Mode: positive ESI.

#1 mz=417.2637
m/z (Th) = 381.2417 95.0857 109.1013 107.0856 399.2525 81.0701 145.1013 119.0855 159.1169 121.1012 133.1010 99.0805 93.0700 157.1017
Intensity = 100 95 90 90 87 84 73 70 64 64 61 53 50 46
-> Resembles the [M+H-H2O]+ spectrum of Gitoxigenin (CC12CCC(O)CC1CCC1C2CCC2(C)C(C3=CC(=O)OC3)C(O)CC12O, m/z 373.2373); the precursor differs by +C2H4O. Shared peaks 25, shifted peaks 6. Ion formula C25H37O5+. The formula is firmer than the structure. Elutes at 3.5 min.
Annotated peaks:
- 81.0701 C6H9+
- 93.0700 C7H9+
- 95.0857 C7H11+
- 107.0856 C8H11+
- 109.1013 C8H13+
- 119.0855 C9H11+
- 121.1012 C9H13+
- 133.1010 C10H13+
- 145.1013 C11H13+
- 157.1017 C12H13+
- 159.1169 C12H15+
- 381.2417 C25H33O3+ (loss of 2 H2O)
- 399.2525 C25H35O4+ (loss of H2O)

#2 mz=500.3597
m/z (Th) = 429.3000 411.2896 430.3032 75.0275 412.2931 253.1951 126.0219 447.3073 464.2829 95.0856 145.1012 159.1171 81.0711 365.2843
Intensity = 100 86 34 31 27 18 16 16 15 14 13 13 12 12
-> C27H50NO7+; most likely C27H46O7 as [M+NH4]+. No structure assigned. Class: Steroids and steroid derivatives. Estimated probability 0.95. Elutes at 3.5 min.
Annotated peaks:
- 95.0856 C7H11+
- 145.1012 C11H13+
- 159.1171 C12H15+
- 253.1951 C19H25+
- 365.2843 C26H37O+ (loss of CH13NO6)
- 411.2896 C27H39O3+ (loss of H11NO4)
- 429.3000 C27H41O4+ (loss of H9NO3)

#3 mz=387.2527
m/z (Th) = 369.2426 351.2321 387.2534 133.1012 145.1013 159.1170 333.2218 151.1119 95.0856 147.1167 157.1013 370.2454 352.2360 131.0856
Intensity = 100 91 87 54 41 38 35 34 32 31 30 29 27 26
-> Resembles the [M+H-H2O]+ spectrum of Gitoxigenin (CC12CCC(O)CC1CCC1C2CCC2(C)C(C3=CC(=O)OC3)C(O)CC12O, m/z 373.2373); the precursor differs by +CH2. (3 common, 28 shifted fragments) That gives C24H35O4+. The formula is firmer than the structure. Elutes at 3.6 min.
Annotated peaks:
- 95.0856 C7H11+
- 131.0856 C10H11+
- 133.1012 C10H13+
- 145.1013 C11H13+
- 147.1167 C11H15+
- 157.1013 C12H13+
- 159.1170 C12H15+
- 333.2218 C24H29O+ (loss of 3 H2O)
- 351.2321 C24H31O2+ (loss of 2 H2O)
- 369.2426 C24H33O3+ (loss of H2O)
- 387.2534 C24H35O4+ (precursor)

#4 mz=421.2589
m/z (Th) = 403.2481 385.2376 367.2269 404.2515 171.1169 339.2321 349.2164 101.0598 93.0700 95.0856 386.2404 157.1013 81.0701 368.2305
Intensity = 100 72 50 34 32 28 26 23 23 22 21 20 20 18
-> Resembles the [M+H]+ spectrum of Digitoxigenin (CC12CCC(O)CC1CCC1C2CCC2(C)C(C3=CC(=O)OC3)CCC12O, m/z 375.2530); the precursor differs by +CH2O2. 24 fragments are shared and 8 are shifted. Ion C24H37O6+, neutral C24H36O6. The scaffold is a hypothesis. Elutes at 3.6 min.
Annotated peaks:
- 81.0701 C6H9+
- 93.0700 C7H9+
- 95.0856 C7H11+
- 157.1013 C12H13+
- 171.1169 C13H15+
- 339.2321 C23H31O2+ (loss of CH6O4)
- 367.2269 C24H31O3+ (loss of 3 H2O)
- 385.2376 C24H33O4+ (loss of 2 H2O)
- 403.2481 C24H35O5+ (loss of H2O)

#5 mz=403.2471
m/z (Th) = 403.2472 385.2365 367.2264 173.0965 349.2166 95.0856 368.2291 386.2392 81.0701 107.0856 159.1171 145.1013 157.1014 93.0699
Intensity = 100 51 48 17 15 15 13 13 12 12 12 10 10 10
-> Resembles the [M+H]+ spectrum of Digitoxigenin (CC12CCC(O)CC1CCC1C2CCC2(C)C(C3=CC(=O)OC3)CCC12O, m/z 375.2530); the precursor differs by +CO. (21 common, 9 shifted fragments) That gives C24H34O5 ([M+H]+). The link is tentative. Co-elutes with scan 4, which gives this ion as a fragment: possibly formed in the source. Elutes at 3.6 min.
Annotated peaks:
- 81.0701 C6H9+
- 93.0699 C7H9+
- 95.0856 C7H11+
- 107.0856 C8H11+
- 145.1013 C11H13+
- 157.1014 C12H13+
- 159.1171 C12H15+
- 173.0965 C12H13O+
- 349.2166 C24H29O2+ (loss of 3 H2O)
- 367.2264 C24H31O3+ (loss of 2 H2O)
- 385.2365 C24H33O4+ (loss of H2O)
- 403.2472 C24H35O5+ (precursor)

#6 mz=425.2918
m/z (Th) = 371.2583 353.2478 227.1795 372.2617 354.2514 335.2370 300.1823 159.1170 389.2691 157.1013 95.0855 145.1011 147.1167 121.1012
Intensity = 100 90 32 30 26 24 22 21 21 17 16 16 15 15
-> C24H41O6+; most likely C24H40O6 as [M+H]+. No structure assigned. Class: Steroids and steroid derivatives. Estimated probability 0.94. Elutes at 3.6 min.
Annotated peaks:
- 95.0855 C7H11+
- 121.1012 C9H13+
- 145.1011 C11H13+
- 147.1167 C11H15+
- 157.1013 C12H13+
- 159.1170 C12H15+
- 227.1795 C17H23+ (loss of C7H18O6)
- 335.2370 C24H31O+ (loss of H10O5)
- 353.2478 C24H33O2+ (loss of H8O4)
- 371.2583 C24H35O3+ (loss of 3 H2O)
- 389.2691 C24H37O4+ (loss of 2 H2O)
Structure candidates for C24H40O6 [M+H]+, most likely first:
- CC(CCC(=O)O)C1CCC2C3C(O)C(O)C4CC(O)CCC4(C)C3CC(O)C12C 0.17
- CC(CCC(=O)O)C1(O)CCC2C3C(O)CC4CC(O)CCC4(C)C3CC(O)C21C 0.12
- CC(CCC(=O)O)C1C(O)CC2C3C(O)CC4CC(O)CCC4(C)C3CC(O)C21C 0.08
- 1beta-Hydroxycholic acid, CC(CCC(=O)O)C1CCC2C3C(O)CC4CC(O)CC(O)C4(C)C3CC(O)C12C 0.08
- other 0.55

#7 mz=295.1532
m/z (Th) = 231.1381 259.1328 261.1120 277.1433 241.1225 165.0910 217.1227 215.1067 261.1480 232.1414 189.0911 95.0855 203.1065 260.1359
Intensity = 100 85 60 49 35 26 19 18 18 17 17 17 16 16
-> C16H23O5+; most likely C16H22O5 as [M+H]+. No structure assigned. Estimated probability 0.76. Elutes at 3.6 min.
Annotated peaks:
- 95.0855 C7H11+
- 165.0910 C10H13O2+ (loss of C6H10O3)
- 189.0911 C12H13O2+ (loss of C4H10O3)
- 203.1065 C13H15O2+ (loss of C3H8O3)
- 215.1067 C14H15O2+ (loss of C2H8O3)
- 217.1227 C14H17O2+ (loss of C2H6O3)
- 231.1381 C15H19O2+ (loss of CH2O2 + H2O)
- 241.1225 C16H17O2+ (loss of 3 H2O)
- 259.1328 C16H19O3+ (loss of 2 H2O)
- 261.1120 C15H17O4+ (loss of CH6O)
- 277.1433 C16H21O4+ (loss of H2O)
Structure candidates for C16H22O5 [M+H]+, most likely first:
- Tocopheronic acid, CC1=C(C)C(=O)C(CCC(C)(O)CCC(=O)O)=C(C)C1=O 0.48
- other 0.52

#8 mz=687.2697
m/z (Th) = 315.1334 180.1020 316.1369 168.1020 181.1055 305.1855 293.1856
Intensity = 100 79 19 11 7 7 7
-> No annotation. Elutes at 3.8 min.

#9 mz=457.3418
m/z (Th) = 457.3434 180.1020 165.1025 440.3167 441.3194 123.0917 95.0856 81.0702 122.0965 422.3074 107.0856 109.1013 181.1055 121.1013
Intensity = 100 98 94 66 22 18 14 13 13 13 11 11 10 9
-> The ion is C28H45N2O3+. Estimated probability 0.96. Elutes at 3.8 min.
Annotated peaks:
- 81.0702 C6H9+
- 95.0856 C7H11+
- 107.0856 C8H11+
- 109.1013 C8H13+
- 121.1013 C9H13+
- 122.0965 C8H12N+
- 123.0917 C7H11N2+
- 165.1025 C9H13N2O+
- 180.1020 C10H14NO2+
- 422.3074 C28H40NO2+ (loss of H2O + NH3)
- 440.3167 C28H42NO3+ (loss of NH3)
- 457.3434 C28H45N2O3+ (precursor)

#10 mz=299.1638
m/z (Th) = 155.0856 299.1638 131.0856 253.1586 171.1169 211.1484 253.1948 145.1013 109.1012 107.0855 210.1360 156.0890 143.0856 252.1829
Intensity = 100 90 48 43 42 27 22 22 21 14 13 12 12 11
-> The ion is C19H23O3+. Estimated probability 1.00. Elutes at 3.9 min.
Annotated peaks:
- 107.0855 C8H11+ (loss of C11H12O3)
- 109.1012 C8H13+ (loss of C11H10O3)
- 131.0856 C10H11+ (loss of C9H12O3)
- 143.0856 C11H11+ (loss of C8H12O3)
- 145.1013 C11H13+ (loss of C8H10O3)
- 155.0856 C12H11+ (loss of C7H12O3)
- 171.1169 C13H15+ (loss of C6H8O3)
- 211.1484 C16H19+ (loss of C3H4O3)
- 253.1586 C18H21O+ (loss of CH2O2)
- 299.1638 C19H23O3+ (precursor)
Structure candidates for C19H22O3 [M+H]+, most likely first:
- CC(=O)c1ccc2c(c1)C1C(=O)OCC3(C)CCCC2(C)C13 0.07
- CC(C)c1ccc2c(c1)C(=O)CC1C3(C)CCCC21OC3=O 0.04
- other 0.89

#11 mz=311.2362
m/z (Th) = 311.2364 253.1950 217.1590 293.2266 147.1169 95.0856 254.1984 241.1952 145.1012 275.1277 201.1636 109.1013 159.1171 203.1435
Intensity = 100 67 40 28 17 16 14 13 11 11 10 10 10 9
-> The ion is C22H31O+. Estimated probability 0.99. Elutes at 3.9 min.
Annotated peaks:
- 95.0856 C7H11+
- 109.1013 C8H13+
- 145.1012 C11H13+ (loss of C11H18O)
- 147.1169 C11H15+ (loss of C11H16O)
- 159.1171 C12H15+ (loss of C10H16O)
- 201.1636 C15H21+ (loss of C7H10O)
- 203.1435 C14H19O+ (loss of C8H12)
- 217.1590 C15H21O+ (loss of C7H10)
- 241.1952 C18H25+ (loss of C4H6O)
- 253.1950 C19H25+ (loss of C3H6O)
- 293.2266 C22H29+ (loss of H2O)
- 311.2364 C22H31O+ (precursor)

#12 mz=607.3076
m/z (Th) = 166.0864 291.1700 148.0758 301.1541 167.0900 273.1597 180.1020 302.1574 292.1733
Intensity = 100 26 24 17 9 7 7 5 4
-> The ion is C33H43N4O7+. Class: Tetrapyrroles and derivatives. Estimated probability 0.97. Elutes at 3.9 min.
Annotated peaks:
- 148.0758 C9H10NO+
- 166.0864 C9H12NO2+
- 180.1020 C10H14NO2+
- 273.1597 C16H21N2O2+
- 291.1700 C16H23N2O3+
- 301.1541 C17H21N2O3+

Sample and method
Species: Rattus norvegicus
Acquired on: Q Exactive
Material: feces
Study: ONR RatStudy
